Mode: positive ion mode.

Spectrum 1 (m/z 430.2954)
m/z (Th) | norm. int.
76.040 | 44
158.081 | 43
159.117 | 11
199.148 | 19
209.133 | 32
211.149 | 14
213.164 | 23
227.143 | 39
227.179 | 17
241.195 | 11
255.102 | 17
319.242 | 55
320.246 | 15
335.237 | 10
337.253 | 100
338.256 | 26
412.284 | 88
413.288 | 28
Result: The ion is C26H40NO4+. Class: Steroids and steroid derivatives. Estimated probability 1.00. Eluted at 433 s.
Peak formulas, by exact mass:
- 76.040 C2H6NO2+
- 158.081 C7H12NO3+
- 159.117 C12H15+
- 199.148 C15H19+
- 209.133 C16H17+
- 211.149 C16H19+
- 213.164 C16H21+
- 227.143 C16H19O+
- 241.195 C18H25+ (loss of C8H15NO4)
- 319.242 C24H31+ (loss of C2H9NO4)
- 335.237 C24H31O+ (loss of C2H9NO3)
- 337.253 C24H33O+ (loss of C2H7NO3)
- 412.284 C26H38NO3+ (loss of H2O)

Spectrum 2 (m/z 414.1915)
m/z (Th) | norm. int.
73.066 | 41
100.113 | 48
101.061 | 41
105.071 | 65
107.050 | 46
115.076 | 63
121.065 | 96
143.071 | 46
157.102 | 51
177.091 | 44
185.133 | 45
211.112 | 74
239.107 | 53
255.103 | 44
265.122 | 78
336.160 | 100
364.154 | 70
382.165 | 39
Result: Ion C23H28NO6+, likely [M+H]+ of C23H27NO6; structure open. Estimated probability 0.96. Eluted at 431 s.
Peak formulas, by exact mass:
- 73.066 C4H9O+
- 100.113 C6H14N+
- 101.061 C5H9O2+
- 105.071 C8H9+
- 107.050 C7H7O+
- 115.076 C6H11O2+
- 121.065 C8H9O+
- 157.102 C12H13+
- 177.091 C11H13O2+
- 185.133 C14H17+
- 211.112 C15H15O+
- 239.107 C16H15O2+ (loss of C7H13NO4)
- 255.103 C16H15O3+ (loss of C7H13NO3)
- 265.122 C18H17O2+ (loss of C5H11NO4)
- 336.160 C21H22NO3+ (loss of C2H6O3)
- 364.154 C22H22NO4+ (loss of CH6O2)
- 382.165 C22H24NO5+ (loss of CH4O)

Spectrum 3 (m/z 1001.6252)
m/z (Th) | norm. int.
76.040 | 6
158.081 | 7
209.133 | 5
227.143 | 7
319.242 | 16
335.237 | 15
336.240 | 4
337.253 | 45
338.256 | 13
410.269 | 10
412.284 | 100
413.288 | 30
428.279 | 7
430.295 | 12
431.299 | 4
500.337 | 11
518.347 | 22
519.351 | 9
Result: No annotation. Eluted at 434 s.

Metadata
Organism: Fusarium fujikuroi
Instrument: Q Exactive
Material: culture extract
Medium: high-nitrogen ICI medium (60 mM NH4NO3)
Treatment: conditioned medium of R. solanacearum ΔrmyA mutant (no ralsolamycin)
Project: Fusarium
MassIVE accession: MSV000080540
